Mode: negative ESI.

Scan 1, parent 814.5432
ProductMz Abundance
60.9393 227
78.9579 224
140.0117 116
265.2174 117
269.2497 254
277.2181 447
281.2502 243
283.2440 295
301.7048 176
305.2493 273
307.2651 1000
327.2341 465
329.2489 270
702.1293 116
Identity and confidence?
Lipid: PE 42:8 (C47H78NO8P, [M-H]-). It comes off at 9.9 min.
Peak formulas, by exact mass: m/z 140.0117 C2H7NO4P- | m/z 269.2497 C17H33O2- | m/z 277.2181 C18H29O2- | m/z 281.2502 C18H33O2- | m/z 283.2440 C21H31- | m/z 305.2493 C20H33O2- | m/z 307.2651 C20H35O2- | m/z 327.2341 C22H31O2- | m/z 329.2489 C22H33O2-

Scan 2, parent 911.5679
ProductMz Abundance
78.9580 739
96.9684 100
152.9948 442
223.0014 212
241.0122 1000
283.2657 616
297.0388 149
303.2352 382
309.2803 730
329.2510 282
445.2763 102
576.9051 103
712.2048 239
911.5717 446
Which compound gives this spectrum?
PI 40:5, C49H85O13P, [M-H]-; phosphatidylinositol by its class-specific fragments. It comes off at 10.0 min.
Peak formulas, by exact mass: m/z 223.0014 C6H8O7P- | m/z 241.0122 C6H10O8P- | m/z 283.2657 C18H35O2- | m/z 297.0388 C9H14O9P- | m/z 303.2352 C20H31O2- | m/z 309.2803 C20H37O2- | m/z 329.2510 C22H33O2- | m/z 445.2763 C30H37O3- | m/z 911.5717 C49H84O13P- precursor

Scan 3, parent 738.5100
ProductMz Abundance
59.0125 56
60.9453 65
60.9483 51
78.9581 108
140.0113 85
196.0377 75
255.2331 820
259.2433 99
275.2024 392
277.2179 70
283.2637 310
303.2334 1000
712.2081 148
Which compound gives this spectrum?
phosphatidylethanolamine; PE 36:4; C41H74NO8P; [M-H]-. It comes off at 10.1 min.
Peak formulas, by exact mass: m/z 255.2331 C16H31O2- | m/z 259.2433 C19H31- | m/z 275.2024 C18H27O2- | m/z 277.2179 C18H29O2- | m/z 303.2334 C20H31O2-

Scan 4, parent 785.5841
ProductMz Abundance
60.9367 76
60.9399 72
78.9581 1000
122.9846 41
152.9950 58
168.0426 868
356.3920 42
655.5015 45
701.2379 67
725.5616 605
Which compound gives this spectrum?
Level 4: C43H82N2O8P-. It comes off at 10.2 min.
Peak formulas, by exact mass: m/z 168.0426 C8H8O4-• | m/z 356.3920 C23H50NO- | m/z 655.5015 C40H68N2O3P- | m/z 725.5616 C41H78N2O6P- (loss of C2H4O2)

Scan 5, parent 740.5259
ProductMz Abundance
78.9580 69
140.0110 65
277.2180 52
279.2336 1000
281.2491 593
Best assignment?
Head-group and chain ions give phosphatidylethanolamine: PE 18:1_18:2, C41H76NO8P, [M-H]-. It comes off at 10.2 min.
Peak formulas, by exact mass: m/z 277.2180 C18H29O2- | m/z 279.2336 C18H31O2- | m/z 281.2491 C18H33O2-

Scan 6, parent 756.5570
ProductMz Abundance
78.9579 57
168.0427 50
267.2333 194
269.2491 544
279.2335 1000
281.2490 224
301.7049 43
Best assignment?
Likely formula C42H80NO8P ([M-H]-, ion C42H79NO8P-). It comes off at 10.3 min.
Peak formulas, by exact mass: m/z 267.2333 C17H31O2- | m/z 269.2491 C17H33O2- | m/z 279.2335 C18H31O2- | m/z 281.2490 C18H33O2-

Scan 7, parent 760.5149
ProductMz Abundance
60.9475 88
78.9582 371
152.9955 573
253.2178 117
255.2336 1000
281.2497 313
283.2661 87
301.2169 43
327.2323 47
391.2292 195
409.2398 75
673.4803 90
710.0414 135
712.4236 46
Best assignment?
Fragments are those of a phosphatidylserine. Mass fits PS 16:0_18:1, C40H76NO10P, as [M-H]-. Chain lengths come from the fragments; sn-positions and double-bond positions are open. It comes off at 10.3 min.
Peak formulas, by exact mass: m/z 253.2178 C16H29O2- | m/z 255.2336 C16H31O2- | m/z 281.2497 C18H33O2- | m/z 283.2661 C18H35O2- | m/z 327.2323 C15H36O5P- | m/z 391.2292 C26H31O3- | m/z 409.2398 C26H33O4-

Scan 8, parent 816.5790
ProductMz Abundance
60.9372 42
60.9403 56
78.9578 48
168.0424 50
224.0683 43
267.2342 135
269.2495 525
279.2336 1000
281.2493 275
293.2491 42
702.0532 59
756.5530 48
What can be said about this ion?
Best ion formula, uncertain: C44H83NO10P-. It comes off at 10.4 min.
Peak formulas, by exact mass: m/z 267.2342 C17H31O2- | m/z 269.2495 C17H33O2- | m/z 279.2336 C18H31O2- | m/z 281.2493 C18H33O2- | m/z 293.2491 C19H33O2-

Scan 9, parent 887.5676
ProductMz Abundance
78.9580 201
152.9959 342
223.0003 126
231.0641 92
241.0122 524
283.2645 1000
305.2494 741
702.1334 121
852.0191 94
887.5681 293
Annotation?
Fragments are those of a phosphatidylinositol. Mass fits PI 18:0_20:3, C47H85O13P, as [M-H]-. It comes off at 10.5 min.
Peak formulas, by exact mass: m/z 152.9959 C3H6O5P- | m/z 231.0641 C6H16O7P- | m/z 241.0122 C6H10O8P- | m/z 283.2645 C18H35O2- | m/z 305.2494 C20H33O2- | m/z 887.5681 C47H84O13P- precursor

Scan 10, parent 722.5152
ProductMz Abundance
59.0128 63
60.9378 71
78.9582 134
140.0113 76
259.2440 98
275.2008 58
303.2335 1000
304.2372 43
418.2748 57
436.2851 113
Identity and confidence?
Likely formula C41H74NO7P ([M-H]-, ion C41H73NO7P-). It comes off at 10.5 min.
Peak formulas, by exact mass: m/z 259.2440 C19H31- | m/z 303.2335 C20H31O2- | m/z 418.2748 C21H41NO5P- | m/z 436.2851 C21H43NO6P-

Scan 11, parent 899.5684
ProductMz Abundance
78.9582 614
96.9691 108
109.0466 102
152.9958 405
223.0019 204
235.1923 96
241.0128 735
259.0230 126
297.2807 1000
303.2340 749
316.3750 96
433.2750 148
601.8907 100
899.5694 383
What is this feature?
Fragments are those of a phosphatidylinositol. Mass fits PI 19:0_20:4, C48H85O13P, as [M-H]-. Double-bond positions are not determined. It comes off at 10.5 min.
Peak formulas, by exact mass: m/z 96.9691 H2O4P- | m/z 152.9958 C3H6O5P- | m/z 223.0019 C6H8O7P- | m/z 235.1923 C12H27O4- | m/z 241.0128 C6H10O8P- | m/z 259.0230 C6H12O9P- | m/z 297.2807 C19H37O2- | m/z 303.2340 C20H31O2- | m/z 433.2750 C22H42O6P- | m/z 899.5694 C48H84O13P- precursor

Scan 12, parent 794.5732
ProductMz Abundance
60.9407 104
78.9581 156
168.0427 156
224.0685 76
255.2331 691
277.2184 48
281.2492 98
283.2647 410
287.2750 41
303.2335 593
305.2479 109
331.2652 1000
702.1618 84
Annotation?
Likely formula C45H82NO8P ([M-H]-, ion C45H81NO8P-). It comes off at 10.5 min.
Possible structures for C45H82NO8P [M-H]- (probability): PE-NMe2(16:0/22:4(7Z,10Z,13Z,16Z)), CCCCCC=CCC=CCC=CCC=CCCCCCC(=O)OC(COC(=O)CCCCCCCCCCCCCCC)COP(=O)(O)OCCN(C)C, p=0.17 | PE-NMe2(22:4(7Z,10Z,13Z,16Z)/16:0), CCCCCC=CCC=CCC=CCC=CCCCCCC(=O)OCC(COP(=O)(O)OCCN(C)C)OC(=O)CCCCCCCCCCCCCCC, p=0.11 | PE-NMe2(20:3(8Z,11Z,14Z)/18:1(9Z)), CCCCCC=CCC=CCC=CCCCCCCC(=O)OCC(COP(=O)(O)OCCN(C)C)OC(=O)CCCCCCCC=CCCCCCCCC, p=0.05 | not listed, p=0.67
Peak formulas, by exact mass: m/z 168.0427 C8H8O4-• | m/z 255.2331 C16H31O2- | m/z 277.2184 C18H29O2- | m/z 281.2492 C18H33O2- | m/z 283.2647 C18H35O2- | m/z 287.2750 C21H35- | m/z 303.2335 C20H31O2- | m/z 331.2652 C22H35O2-

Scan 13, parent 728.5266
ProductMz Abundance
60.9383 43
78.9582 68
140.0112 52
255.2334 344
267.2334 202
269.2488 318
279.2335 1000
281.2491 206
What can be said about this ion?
PE 35:2, C40H76NO8P, [M-H]-; phosphatidylethanolamine by its class-specific fragments. Sum composition; the individual chains are not resolved. It comes off at 10.5 min.
Peak formulas, by exact mass: m/z 255.2334 C16H31O2- | m/z 267.2334 C17H31O2- | m/z 269.2488 C17H33O2- | m/z 279.2335 C18H31O2- | m/z 281.2491 C18H33O2-

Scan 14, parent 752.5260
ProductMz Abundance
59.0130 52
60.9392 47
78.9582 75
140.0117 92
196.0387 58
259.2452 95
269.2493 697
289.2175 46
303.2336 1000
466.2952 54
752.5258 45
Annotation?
[M-H]- of PE 17:0_20:4, C42H76NO8P (rule-based lipid annotation). Chain lengths come from the fragments; sn-positions and double-bond positions are open. It comes off at 10.5 min.
Peak formulas, by exact mass: m/z 140.0117 C2H7NO4P- | m/z 196.0387 C5H11NO5P- | m/z 259.2452 C19H31- | m/z 269.2493 C17H33O2- | m/z 289.2175 C19H29O2- | m/z 303.2336 C20H31O2- | m/z 466.2952 C22H45NO7P- | m/z 752.5258 C42H75NO8P- precursor

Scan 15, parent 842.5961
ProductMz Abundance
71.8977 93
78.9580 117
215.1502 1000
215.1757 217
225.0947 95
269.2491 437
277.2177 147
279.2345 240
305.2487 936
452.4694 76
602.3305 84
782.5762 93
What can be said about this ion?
[M+HCOO]- of PC 17:0_20:3, C45H84NO8P (rule-based lipid annotation). It comes off at 10.5 min.
Peak formulas, by exact mass: m/z 269.2491 C17H33O2- | m/z 277.2177 C18H29O2- | m/z 279.2345 C18H31O2- | m/z 782.5762 C44H81NO8P- (loss of C2H4O2)

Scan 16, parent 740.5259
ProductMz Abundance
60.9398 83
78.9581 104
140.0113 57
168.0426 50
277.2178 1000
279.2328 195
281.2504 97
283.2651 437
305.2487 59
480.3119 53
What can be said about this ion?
Lipid: PE 18:0_18:3 (C41H76NO8P, [M-H]-). Double-bond positions are not determined. It comes off at 10.6 min.
Peak formulas, by exact mass: m/z 277.2178 C18H29O2- | m/z 281.2504 C18H33O2- | m/z 283.2651 C18H35O2- | m/z 480.3119 C23H47NO7P-

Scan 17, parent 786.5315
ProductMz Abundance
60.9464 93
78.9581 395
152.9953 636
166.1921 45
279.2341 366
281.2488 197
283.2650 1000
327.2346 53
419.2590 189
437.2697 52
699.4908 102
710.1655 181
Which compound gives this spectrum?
Ion formula C42H77NO10P-; adduct and structure open. It comes off at 10.6 min.
Peak formulas, by exact mass: m/z 279.2341 C18H31O2- | m/z 281.2488 C18H33O2- | m/z 283.2650 C18H35O2- | m/z 327.2346 C22H31O2- | m/z 419.2590 C21H40O6P- | m/z 437.2697 C21H42O7P-

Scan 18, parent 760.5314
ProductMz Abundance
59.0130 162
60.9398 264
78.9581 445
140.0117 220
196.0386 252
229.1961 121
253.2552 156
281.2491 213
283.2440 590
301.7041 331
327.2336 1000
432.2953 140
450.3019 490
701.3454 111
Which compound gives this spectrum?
Likely formula C44H76NO7P ([M-H]-, ion C44H75NO7P-). Likely class: Glycerophospholipids. It comes off at 10.6 min.
Peak formulas, by exact mass: m/z 140.0117 C2H7NO4P- | m/z 196.0386 C5H11NO5P- | m/z 253.2552 C17H33O- | m/z 281.2491 C18H33O2- | m/z 283.2440 C21H31- | m/z 327.2336 C22H31O2-

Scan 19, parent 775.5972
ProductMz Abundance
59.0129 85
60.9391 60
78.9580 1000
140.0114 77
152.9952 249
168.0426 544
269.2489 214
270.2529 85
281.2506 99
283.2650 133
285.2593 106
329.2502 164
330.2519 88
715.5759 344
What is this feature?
Fragments are those of a sphingomyelin. Mass fits SM 36:1;O2, C41H83N2O6P, as [M+HCOO]-. It comes off at 10.8 min.
Peak formulas, by exact mass: m/z 168.0426 C8H8O4-• | m/z 269.2489 C17H33O2- | m/z 281.2506 C18H33O2- | m/z 283.2650 C18H35O2- | m/z 285.2593 C21H33- | m/z 329.2502 C22H33O2-

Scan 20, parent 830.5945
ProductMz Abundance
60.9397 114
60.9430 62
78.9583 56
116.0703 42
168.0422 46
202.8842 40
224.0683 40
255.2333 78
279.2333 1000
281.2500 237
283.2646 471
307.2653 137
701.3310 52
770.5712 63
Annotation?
[M+HCOO]- of PC 36:2, C44H84NO8P (rule-based lipid annotation). Only the total of carbons and double bonds is known. It comes off at 10.8 min.
Peak formulas, by exact mass: m/z 255.2333 C16H31O2- | m/z 279.2333 C18H31O2- | m/z 281.2500 C18H33O2- | m/z 283.2646 C18H35O2- | m/z 307.2653 C20H35O2- | m/z 770.5712 C43H81NO8P- (loss of C2H4O2)

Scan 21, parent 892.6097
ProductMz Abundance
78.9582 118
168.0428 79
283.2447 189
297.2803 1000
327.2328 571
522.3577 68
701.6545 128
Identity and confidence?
Best ion formula, uncertain: C50H87NO10P-. It comes off at 10.8 min.
Peak formulas, by exact mass: m/z 283.2447 C21H31- | m/z 297.2803 C19H37O2- | m/z 327.2328 C15H36O5P- | m/z 522.3577 C26H53NO7P-

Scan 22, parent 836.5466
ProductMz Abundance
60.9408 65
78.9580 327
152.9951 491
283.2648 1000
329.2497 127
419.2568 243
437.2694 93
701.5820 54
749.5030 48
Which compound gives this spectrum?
Ion formula C46H79NO10P-; adduct and structure open. It comes off at 10.8 min.
Peak formulas, by exact mass: m/z 283.2648 C18H35O2- | m/z 329.2497 C22H33O2- | m/z 437.2694 C21H42O7P-

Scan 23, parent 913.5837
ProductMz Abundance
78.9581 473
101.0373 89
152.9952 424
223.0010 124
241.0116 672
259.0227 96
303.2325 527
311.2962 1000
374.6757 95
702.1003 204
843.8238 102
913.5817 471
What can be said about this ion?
Level 3: PI 20:0_20:4 | C49H87O13P | [M-H]-. Chain lengths come from the fragments; sn-positions and double-bond positions are open. It comes off at 10.8 min.
Peak formulas, by exact mass: m/z 259.0227 C6H12O9P- | m/z 311.2962 C20H39O2- | m/z 913.5817 C49H86O13P- precursor

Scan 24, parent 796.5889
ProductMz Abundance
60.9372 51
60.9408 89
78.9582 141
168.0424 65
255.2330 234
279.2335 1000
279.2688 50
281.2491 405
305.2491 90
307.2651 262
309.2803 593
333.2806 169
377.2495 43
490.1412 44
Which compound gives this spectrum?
Likely formula C45H84NO8P ([M-H]-, ion C45H83NO8P-). It comes off at 10.9 min.
Peak formulas, by exact mass: m/z 279.2335 C18H31O2- | m/z 281.2491 C18H33O2- | m/z 305.2491 C20H33O2- | m/z 307.2651 C20H35O2- | m/z 309.2803 C20H37O2- | m/z 333.2806 C22H37O2- | m/z 377.2495 C26H33O2-

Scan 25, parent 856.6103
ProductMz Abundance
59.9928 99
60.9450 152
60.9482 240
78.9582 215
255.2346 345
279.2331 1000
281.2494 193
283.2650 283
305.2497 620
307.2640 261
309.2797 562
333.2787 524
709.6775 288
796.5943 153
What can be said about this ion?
phosphatidylcholine; PC 38:3; C46H86NO8P; [M+HCOO]-. Sum composition; the individual chains are not resolved. It comes off at 10.9 min.
Peak formulas, by exact mass: m/z 255.2346 C16H31O2- | m/z 281.2494 C18H33O2- | m/z 283.2650 C18H35O2- | m/z 305.2497 C20H33O2-

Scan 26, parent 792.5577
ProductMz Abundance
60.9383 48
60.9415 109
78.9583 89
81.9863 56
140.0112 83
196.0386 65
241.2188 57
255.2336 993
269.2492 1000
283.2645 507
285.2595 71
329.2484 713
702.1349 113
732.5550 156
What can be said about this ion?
Likely formula C45H80NO8P ([M-H]-, ion C45H79NO8P-). Likely class: Glycerophospholipids. It comes off at 10.9 min.
Peak formulas, by exact mass: m/z 196.0386 C5H11NO5P- | m/z 241.2188 C15H29O2- | m/z 255.2336 C16H31O2- | m/z 269.2492 C17H33O2- | m/z 283.2645 C18H35O2- | m/z 285.2595 C21H33-

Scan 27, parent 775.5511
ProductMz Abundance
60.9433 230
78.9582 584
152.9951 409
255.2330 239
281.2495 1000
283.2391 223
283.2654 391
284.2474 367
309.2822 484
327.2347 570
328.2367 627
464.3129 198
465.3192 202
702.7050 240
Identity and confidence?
Fragments are those of a phosphatidylglycerol (or its isomer BMP). Mass fits PG 36:1, C42H81O10P, as [M-H]-. It comes off at 11.0 min.
Peak formulas, by exact mass: m/z 281.2495 C18H33O2- | m/z 283.2654 C18H35O2- | m/z 309.2822 C20H37O2- | m/z 327.2347 C22H31O2-

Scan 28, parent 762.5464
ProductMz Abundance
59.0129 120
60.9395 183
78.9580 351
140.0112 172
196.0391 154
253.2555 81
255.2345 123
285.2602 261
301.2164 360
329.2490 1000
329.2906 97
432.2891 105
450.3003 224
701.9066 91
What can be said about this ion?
Likely formula C44H78NO7P ([M-H]-, ion C44H77NO7P-). Likely class: Glycerophospholipids. It comes off at 11.0 min.
Peak formulas, by exact mass: m/z 140.0112 C6H4O4-• | m/z 196.0391 C5H11NO5P- | m/z 253.2555 C17H33O- | m/z 255.2345 C16H31O2- | m/z 285.2602 C21H33- | m/z 329.2490 C22H33O2- | m/z 432.2891 C22H43NO5P- | m/z 450.3003 C22H45NO6P-

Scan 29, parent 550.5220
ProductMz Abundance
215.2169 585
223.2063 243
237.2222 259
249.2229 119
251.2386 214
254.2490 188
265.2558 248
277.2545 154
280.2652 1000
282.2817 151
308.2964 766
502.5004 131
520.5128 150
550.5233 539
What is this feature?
Likely formula C35H69NO3 ([M-H]-, ion C35H68NO3-). It comes off at 11.0 min.
Peak formulas, by exact mass: m/z 249.2229 C17H29O- | m/z 251.2386 C17H31O- | m/z 265.2558 C18H33O- | m/z 277.2545 C19H33O- | m/z 280.2652 C18H34NO- | m/z 282.2817 C18H36NO- | m/z 308.2964 C20H38NO- | m/z 502.5004 C34H64NO- (loss of CH4O2) | m/z 520.5128 C34H66NO2- (loss of CH2O) | m/z 550.5233 C35H68NO3- precursor

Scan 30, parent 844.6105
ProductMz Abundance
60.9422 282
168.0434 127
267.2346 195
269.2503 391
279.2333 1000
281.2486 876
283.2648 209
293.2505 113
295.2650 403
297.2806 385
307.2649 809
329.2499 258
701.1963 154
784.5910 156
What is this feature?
Lipid: PC 37:2 (C45H86NO8P, [M+HCOO]-). It comes off at 11.2 min.
Peak formulas, by exact mass: m/z 168.0434 C4H11NO4P- | m/z 267.2346 C17H31O2- | m/z 269.2503 C17H33O2- | m/z 279.2333 C18H31O2- | m/z 283.2648 C18H35O2- | m/z 293.2505 C19H33O2- | m/z 295.2650 C19H35O2- | m/z 297.2806 C19H37O2- | m/z 307.2649 C20H35O2- | m/z 329.2499 C22H33O2- | m/z 784.5910 C44H83NO8P- (loss of C2H4O2)

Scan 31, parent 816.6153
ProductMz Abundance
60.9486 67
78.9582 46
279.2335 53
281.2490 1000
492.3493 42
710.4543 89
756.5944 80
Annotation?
Likely formula C44H86NO7P ([M+HCOO]-, ion C45H87NO9P-). Likely class: Glycerophospholipids. It comes off at 11.2 min.
Peak formulas, by exact mass: m/z 279.2335 C18H31O2- | m/z 281.2490 C18H33O2- | m/z 492.3493 C25H51NO6P- | m/z 756.5944 C43H83NO7P- (loss of C2H4O2)

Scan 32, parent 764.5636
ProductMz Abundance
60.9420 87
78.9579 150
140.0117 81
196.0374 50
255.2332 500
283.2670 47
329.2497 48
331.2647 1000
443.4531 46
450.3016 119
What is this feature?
Likely formula C44H80NO7P ([M-H]-, ion C44H79NO7P-). Likely class: Glycerophospholipids. It comes off at 11.2 min.
Peak formulas, by exact mass: m/z 140.0117 C2H7NO4P- | m/z 255.2332 C16H31O2- | m/z 329.2497 C22H33O2- | m/z 331.2647 C22H35O2- | m/z 450.3016 C22H45NO6P-

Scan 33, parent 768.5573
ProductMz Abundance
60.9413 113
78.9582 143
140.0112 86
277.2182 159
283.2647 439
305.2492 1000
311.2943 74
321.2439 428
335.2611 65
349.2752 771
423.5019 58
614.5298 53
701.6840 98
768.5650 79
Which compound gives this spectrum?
Fragments are those of a phosphatidylethanolamine. Mass fits PE 18:0_20:3, C43H80NO8P, as [M-H]-. It comes off at 11.3 min.
Peak formulas, by exact mass: m/z 277.2182 C18H29O2- | m/z 283.2647 C18H35O2- | m/z 305.2492 C20H33O2- | m/z 321.2439 C20H33O3- | m/z 335.2611 C21H35O3- | m/z 349.2752 C22H37O3- | m/z 614.5298 C36H73NO4P- | m/z 768.5650 C43H79NO8P- precursor

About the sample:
Sample origin: Danio rerio
Acquired on: Thermo Q Exactive HF-X Orbitrap
Genotype: tango2 mutant
Time: 4 weeks
Method: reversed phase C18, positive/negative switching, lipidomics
Material: muscle
Run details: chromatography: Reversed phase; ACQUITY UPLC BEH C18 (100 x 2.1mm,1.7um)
Dataset: Lipidomics of Tango2 Deficient and Wildtype Zebrafish Muscle Tissue
